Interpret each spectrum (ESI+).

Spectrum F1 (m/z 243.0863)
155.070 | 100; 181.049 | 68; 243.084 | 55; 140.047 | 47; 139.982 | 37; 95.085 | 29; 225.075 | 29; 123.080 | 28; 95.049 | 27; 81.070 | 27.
No annotation. RT 0.7 min.

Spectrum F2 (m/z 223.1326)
123.117 | 100 C9H15+ loss of C4H4O3; 85.028 | 98 C4H5O2+ loss of C9H14O; 207.138 | 92; 99.044 | 43 C5H7O2+ loss of C8H12O; 95.049 | 43 C6H7O+ loss of C7H12O2; 149.096 | 41 C10H13O+ loss of C3H6O2; 207.065 | 40; 111.080 | 38 C7H11O+ loss of C6H8O2; 184.969 | 37; 123.080 | 30 C8H11O+ loss of C5H8O2.
The ion is C13H19O3+. Confidence 0.99. RT 2.3 min.

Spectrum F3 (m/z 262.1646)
209.117 | 100 C12H17O3+ loss of 2 H2O + NH3; 245.138 | 94 C12H21O5+ loss of NH3; 81.033 | 66 C5H5O+ loss of C7H19NO4; 81.070 | 63 C6H9+ loss of C6H15NO5; 167.107 | 54 C10H15O2+ loss of C2H9NO3; 197.117 | 52 C11H17O3+ loss of CH7NO2; 227.127 | 52 C12H19O4+ loss of H2O + NH3; 123.080 | 51 C8H11O+ loss of C4H13NO4; 221.078 | 47; 238.928 | 43.
C12H24NO5+; most likely C12H20O5 as [M+NH4]+. No structure assigned. Confidence 0.97. RT 2.2 min.

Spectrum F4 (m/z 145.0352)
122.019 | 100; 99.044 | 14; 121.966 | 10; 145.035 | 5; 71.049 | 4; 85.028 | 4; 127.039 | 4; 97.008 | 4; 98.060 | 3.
No confident match or formula. RT 1.2 min.

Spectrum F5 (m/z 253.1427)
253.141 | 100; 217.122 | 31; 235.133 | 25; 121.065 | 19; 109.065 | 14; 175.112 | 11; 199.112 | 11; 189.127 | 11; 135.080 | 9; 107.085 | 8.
No confident match or formula. RT 3.2 min.

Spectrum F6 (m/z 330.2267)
116.107 | 100 C6H14NO+; 330.227 | 61 C17H32NO5+ (precursor); 123.117 | 26 C9H15+; 76.076 | 10 C3H10NO+; 81.070 | 7 C6H9+; 72.081 | 6 C4H10N+; 115.039 | 6 C5H7O3+; 171.149 | 5; 142.123 | 4; 84.081 | 4.
C17H32NO5+; most likely C17H31NO5 as [M+H]+. No structure assigned. Class: Fatty Acyls. Confidence 0.95. RT 2.8 min.
Structure candidates for C17H31NO5 [M+H]+, most likely first: 9% COCCN1C(C)(C)CC(OC(=O)CCCC(=O)O)CC1(C)C (in silico); 6% COCCN1C(C)(C)CC(OC(=O)CCC(=O)OC)CC1(C)C (in silico); 85% something else

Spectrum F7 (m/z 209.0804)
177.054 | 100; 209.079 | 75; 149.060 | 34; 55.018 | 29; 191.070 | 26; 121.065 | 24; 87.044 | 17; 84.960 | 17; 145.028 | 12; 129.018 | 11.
No confident match or formula. RT 0.4 min.

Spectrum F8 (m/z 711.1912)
127.039 | 100 C6H7O3+; 139.039 | 68 C7H7O3+; 123.044 | 42 C7H7O2+; 247.060 | 42 C13H11O5+; 291.087 | 38 C15H15O6+; 163.040 | 34 C9H7O3+; 409.092 | 30 C22H17O8+; 275.054 | 25 C14H11O6+; 287.055 | 23 C15H11O6+; 289.071 | 23 C15H13O6+.
C35H35O16+; most likely C35H34O16 as [M+H]+. No structure assigned. Class: Flavonoids. Confidence 0.97. RT 1.6 min.
Structure candidates for C35H34O16 [M+H]+, most likely first: 16% Oc1cc(O)c2c(c1)OC(c1ccc(O)c(O)c1)C(OC1OCC(O)C(O)C1O)C2c1c(O)cc(O)c2c1OC(c1ccc(O)c(O)c1)C(O)C2 (in silico); 6% Oc1cc(O)c2c(c1)OC(c1ccc(O)c(O)c1)C(O)C2c1c(OC2OCC(O)C(O)C2O)cc(O)c2c1OC(c1ccc(O)c(O)c1)C(O)C2; 78% something else

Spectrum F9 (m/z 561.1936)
561.193 | 100 C26H34NaO12+ (precursor); 399.141 | 16 C20H24NaO7+ loss of C6H10O5; 383.076 | 4; 481.260 | 4; 400.144 | 2; 234.990 | 2; 515.122 | 2; 239.036 | 2 C5H12NaO9+; 163.075 | 2 C10H11O2+; 185.042 | 2 C6H10NaO5+.
C26H34NaO12+; most likely C26H34O12 as [M+Na]+. No structure assigned. Confidence 0.99. RT 2.8 min.

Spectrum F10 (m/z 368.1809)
236.139 | 100 C12H18N3O2+ loss of C5H8O4; 218.129 | 36 C12H16N3O+ loss of C5H10O5; 237.142 | 8; 351.215 | 6; 349.199 | 4; 148.050 | 3; 219.132 | 3.
C17H26N3O6+; most likely C17H25N3O6 as [M+H]+. No structure assigned. Class: Pyrimidine nucleosides. Confidence 0.93. RT 3.2 min.
Structure candidates for C17H25N3O6 [M+H]+, most likely first: 15% CCCCCC(O)c1cnc2ccn(C3OC(CO)C(O)C3O)c(=O)n12 (in silico); 85% something else

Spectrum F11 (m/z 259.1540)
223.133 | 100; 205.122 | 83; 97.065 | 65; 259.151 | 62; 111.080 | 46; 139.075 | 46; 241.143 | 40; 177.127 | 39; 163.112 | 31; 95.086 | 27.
Not annotated. RT 2.7 min.

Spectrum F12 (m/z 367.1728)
367.172 | 100 C17H28NaO7+ (precursor); 309.167 | 9 C15H26NaO5+ loss of C2H2O2; 349.161 | 5 C17H26NaO6+ loss of H2O; 309.131 | 2 C14H22NaO6+ loss of C3H6O; 99.044 | 2 C5H7O2+; 349.199 | 2; 103.039 | 2 C4H7O3+; 59.049 | 2 C3H7O+; 350.162 | 1; 109.065 | 1 C7H9O+.
C17H28NaO7+; most likely C17H28O7 as [M+Na]+. No structure assigned. Confidence 0.92. RT 2.7 min.

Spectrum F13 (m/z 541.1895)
541.189 | 100 C23H34NaO13+ (precursor); 219.101 | 12 C13H15O3+; 523.271 | 11; 329.084 | 11 C12H18NaO9+; 479.189 | 10 C22H32NaO10+ loss of CH2O3; 151.039 | 8 C8H7O3+; 181.049 | 7 C9H9O4+; 481.167 | 6 C21H30NaO11+ loss of C2H4O2; 234.086 | 5 C11H15NaO4+•; 397.146 | 4 C17H26NaO9+ loss of C6H8O4.
C23H34NaO13+; most likely C23H34O13 as [M+Na]+. No structure assigned. Class: Saccharolipids. Confidence 0.99. RT 3.0 min.

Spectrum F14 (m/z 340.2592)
340.259 | 100 C18H34N3O3+ (precursor); 322.248 | 90 C18H32N3O2+ loss of H2O; 209.165 | 46 C12H21N2O+ loss of C6H13NO2; 227.175 | 22 C12H23N2O2+ loss of C6H11NO; 114.091 | 20 C6H12NO+; 96.081 | 17 C6H10N+; 323.252 | 11; 113.107 | 7 C6H13N2+; 226.191 | 5 C12H24N3O+ loss of C6H10O2; 210.168 | 4.
C18H34N3O3+; most likely C18H33N3O3 as [M+H]+. No structure assigned. Confidence 0.90. RT 2.5 min.
Structure candidates, most likely first: 47% O=C1CCCCCNC(=O)CCCCCNC(=O)CCCCCN1 as [M+H]+; 9% 6-[6-(6-aminohexanoylamino)hexanoylamino]hexanoic acid, NCCCCCC(=O)NCCCCCC(=O)NCCCCCC(=O)O as [M+H-H2O]+; 44% something else

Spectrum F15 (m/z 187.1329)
141.091 | 100 C8H13O2+ loss of C2H6O; 97.065 | 76 C6H9O+ loss of C4H10O2; 123.080 | 31 C8H11O+ loss of C2H8O2; 95.085 | 21 C7H11+ loss of C3H8O3; 81.070 | 18 C6H9+ loss of C4H10O3; 142.094 | 6; 159.080 | 6; 151.075 | 4; 88.022 | 4; 131.085 | 3.
The ion is C10H19O3+. Confidence 1.00. RT 3.0 min.

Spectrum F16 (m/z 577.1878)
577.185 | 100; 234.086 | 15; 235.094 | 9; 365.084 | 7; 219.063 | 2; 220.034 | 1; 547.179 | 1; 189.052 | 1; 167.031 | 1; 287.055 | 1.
No confident match or formula. RT 3.4 min.

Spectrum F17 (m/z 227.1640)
125.096 | 100 C8H13O+ loss of C5H10O2; 109.101 | 95 C8H13+ loss of C5H10O3; 209.153 | 81 C13H21O2+ loss of H2O; 151.112 | 62 C10H15O+ loss of C3H8O2; 127.112 | 49 C8H15O+ loss of C5H8O2; 123.080 | 47 C8H11O+ loss of C5H12O2; 191.143 | 36 C13H19O+ loss of 2 H2O; 71.049 | 35 C4H7O+ loss of C9H16O2; 99.044 | 27 C5H7O2+ loss of C8H16O; 133.101 | 23 C10H13+ loss of C3H10O3.
Level 3: related to the [M+H-H2O]+ ion of 3-hydroxy-4-decenoic acid, CCCCCC=CC(O)CC(=O)O, with +C3H6O (+58.0419 Da). That gives C13H23O3+. The link is tentative. RT 3.3 min.

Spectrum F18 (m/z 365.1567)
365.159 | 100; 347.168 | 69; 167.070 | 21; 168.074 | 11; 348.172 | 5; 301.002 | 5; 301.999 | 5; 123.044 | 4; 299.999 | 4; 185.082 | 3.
No annotation. RT 2.1 min.

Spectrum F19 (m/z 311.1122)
211.075 | 100 C14H11O2+ loss of CH8O5; 221.081 | 94 C12H13O4+ loss of C3H6O3; 197.081 | 42 C10H13O4+ loss of C5H6O3; 236.068 | 33 C12H12O5+•; 251.089 | 28; 103.039 | 23 C4H7O3+; 206.057 | 22 C11H10O4+•; 223.096 | 20 C12H15O4+ loss of C3H4O3; 192.078 | 18 C11H12O3+•; 311.112 | 18 C15H19O7+ (precursor).
Tentative composition C15H19O7+. Confidence 0.78. RT 2.3 min.

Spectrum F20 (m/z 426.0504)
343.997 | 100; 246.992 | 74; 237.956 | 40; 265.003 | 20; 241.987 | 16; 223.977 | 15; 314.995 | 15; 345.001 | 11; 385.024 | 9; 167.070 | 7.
Not annotated. RT 1.6 min.

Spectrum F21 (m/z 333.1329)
167.070 | 100 C9H11O3+ loss of C9H10O3; 137.060 | 86 C8H9O2+ loss of C10H12O4; 149.060 | 25; 288.099 | 11; 168.073 | 5; 138.063 | 4; 150.063 | 3; 123.044 | 3 C7H7O2+; 283.095 | 3; 303.122 | 3.
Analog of Epiafzelechin Trimethyl Ether (COc1ccc(C2Oc3cc(OC)cc(OC)c3CC2O)cc1); mass difference +15.9949, +O. Ion C18H21O6+, neutral C18H20O6. The formula is firmer than the structure. RT 2.1 min.

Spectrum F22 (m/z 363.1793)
363.178 | 100 C20H27O6+ (precursor); 167.070 | 31 C9H11O3+ loss of C11H16O3; 137.060 | 28 C8H9O2+; 193.050 | 16 C10H9O4+ loss of C10H18O2; 163.075 | 14 C10H11O2+; 151.039 | 11 C8H7O3+; 345.131 | 10; 59.049 | 9 C3H7O+; 99.044 | 9 C5H7O2+; 123.044 | 8 C7H7O2+.
C20H27O6+; most likely C20H26O6 as [M+H]+. No structure assigned. Confidence 0.96. RT 3.4 min.
Structure candidates for C20H26O6 [M+H]+, most likely first: 14% Secoisolariciresinol, COc1cc(CC(CO)C(CO)Cc2ccc(O)c(OC)c2)ccc1O; 6% COc1cc(C(O)C(C)C(C)C(O)c2ccc(O)c(OC)c2)ccc1O; 3% Ligraminol E, COc1cc(CC(CO)Oc2ccc(CCCO)cc2OC)ccc1O; 77% something else

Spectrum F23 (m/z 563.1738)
563.173 | 100 C25H32NaO13+ (precursor); 89.060 | 28 C4H9O2+; 133.086 | 17 C6H13O3+; 220.070 | 12 C10H13NaO4+•; 221.078 | 8 C10H14NaO4+; 365.084 | 7 C15H18NaO9+ loss of C10H14O4; 177.112 | 5 C8H17O4+; 87.044 | 4 C4H7O2+; 547.333 | 3; 139.039 | 2 C7H7O3+.
C25H32NaO13+; most likely C25H32O13 as [M+Na]+. No structure assigned. Class: Tannins. Confidence 0.97. RT 3.2 min.

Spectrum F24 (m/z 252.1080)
234.097 | 100 C9H16NO6+ loss of H2O; 136.062 | 90; 216.087 | 60 C9H14NO5+ loss of 2 H2O; 102.055 | 30 C4H8NO2+ loss of C5H10O5; 90.055 | 22 C3H8NO2+ loss of C6H10O5; 188.092 | 21 C8H14NO4+ loss of CH2O2 + H2O; 97.028 | 14 C5H5O2+ loss of C4H13NO5; 200.044 | 11; 168.065 | 10 C8H10NO3+ loss of CH8O4; 127.039 | 8 C6H7O3+ loss of C3H11NO4.
The ion is C9H18NO7+. This ion alone may not settle the call. Confidence 0.97. RT 0.4 min.

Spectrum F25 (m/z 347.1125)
151.039 | 100 C8H7O3+ loss of C10H12O4; 123.044 | 58 C7H7O2+; 195.065 | 39 C10H11O4+ loss of C8H8O3; 139.039 | 32 C7H7O3+; 347.111 | 31 C18H19O7+ (precursor); 177.055 | 28 C10H9O3+ loss of C8H10O4; 303.086 | 23 C16H15O6+ loss of C2H4O; 329.102 | 22 C18H17O6+ loss of H2O; 191.070 | 19 C11H11O3+ loss of C7H8O4; 147.044 | 18 C9H7O2+.
C18H19O7+; most likely C18H18O7 as [M+H]+. No structure assigned. Confidence 0.75. RT 2.9 min.

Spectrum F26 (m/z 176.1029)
159.076 | 100 C6H11N2O3+ loss of NH3; 97.065 | 74; 141.091 | 67; 70.065 | 50 C4H8N+ loss of C2H6N2O3; 113.071 | 45 C5H9N2O+ loss of CH5NO2; 130.086 | 35; 125.002 | 32; 87.044 | 24 C4H7O2+ loss of C2H7N3O; 84.960 | 23; 116.071 | 21 C5H10NO2+ loss of CH4N2O.
The ion is C6H14N3O3+. Confidence 1.00. RT 0.4 min.

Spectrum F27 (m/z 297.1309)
297.131 | 100 C13H22NaO6+ (precursor); 239.125 | 16 C11H20NaO4+ loss of C2H2O2; 89.059 | 9 C4H9O2+; 279.118 | 8; 257.059 | 8; 256.263 | 7; 87.044 | 7 C4H7O2+; 103.039 | 7 C4H7O3+ loss of C9H15NaO3; 223.094 | 6 C10H16NaO4+ loss of C3H6O2; 275.070 | 6.
The ion is C13H22NaO6+. This ion alone may not settle the call. Confidence 0.91. RT 2.5 min.

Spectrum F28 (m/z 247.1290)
118.086 | 100 C5H12NO2+ loss of C5H7NO3; 124.087 | 100; 72.081 | 93 C4H10N+ loss of C6H9NO5; 184.097 | 47 C9H14NO3+ loss of CH5NO2; 215.089 | 37; 84.044 | 35 C4H6NO+ loss of C6H13NO4; 205.029 | 25; 230.103 | 24 C10H16NO5+ loss of NH3; 130.050 | 23 C5H8NO3+ loss of C5H11NO2; 99.044 | 20 C5H7O2+ loss of C5H12N2O3.
C10H19N2O5+; most likely C10H18N2O5 as [M+H]+. No structure assigned. Class: Carboxylic acids and derivatives. Confidence 0.97. RT 0.5 min.
Structure candidates for C10H18N2O5 [M+H]+, most likely first: 19% gamma-glutamylvaline, CC(C)C(NC(=O)CCC(N)C(=O)O)C(=O)O; 8% 2-amino-5-[[(1S)-1-carboxybutyl]amino]-5-oxopentanoic acid, CCCC(NC(=O)CCC(N)C(=O)O)C(=O)O; 73% something else

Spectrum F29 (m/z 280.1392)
262.128 | 100 C11H20NO6+ loss of H2O; 216.123 | 45 C10H18NO4+ loss of CH2O2 + H2O; 244.118 | 44 C11H18NO5+ loss of 2 H2O; 130.086 | 19 C6H12NO2+ loss of C5H10O5; 118.086 | 18 C5H12NO2+ loss of C6H10O5; 72.081 | 17 C4H10N+; 186.969 | 16; 174.969 | 15; 253.000 | 12; 198.113 | 11 C10H16NO3+ loss of CH6O4.
C11H22NO7+; most likely C11H21NO7 as [M+H]+. No structure assigned. Class: Carboxylic acids and derivatives. Confidence 0.97. RT 0.4 min.
Structure candidates for C11H21NO7 [M+H]+, most likely first: 15% N-(1-Deoxy-1-fructosyl)valine, CC(C)C(NCC1(O)OC(CO)C(O)C1O)C(=O)O; 8% CC(C)C(NCC(=O)C(O)C(O)C(O)CO)C(=O)O; 7% N-(1-deoxy-fructopyranos-1-yl)-valine betaine, CC(C)C(NCC1(O)OCC(O)C(O)C1O)C(=O)O; 70% something else

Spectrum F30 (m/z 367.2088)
367.210 | 100 C18H32NaO6+ (precursor); 349.199 | 7 C18H30NaO5+ loss of H2O; 309.167 | 3 C15H26NaO5+ loss of C3H6O; 99.044 | 2 C5H7O2+; 349.162 | 2; 251.125 | 1 C12H20NaO4+ loss of C6H12O2; 350.202 | 1; 109.065 | 1 C7H9O+; 331.190 | 1; 251.089 | 1 C11H16NaO5+ loss of C7H16O.
C18H32NaO6+; most likely C18H32O6 as [M+Na]+. No structure assigned. Confidence 0.94. RT 3.3 min.

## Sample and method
Source given for the study: built environment
Acquired on: Q Exactive
Study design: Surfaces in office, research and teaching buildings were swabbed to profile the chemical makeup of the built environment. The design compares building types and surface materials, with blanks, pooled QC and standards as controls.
Setting: teaching building
Extract: 50% ethanol
Surface location: floor_by_exit
Material: linoleum surface swab
Method: C18 positive ESI Q Exactive Plus
Title: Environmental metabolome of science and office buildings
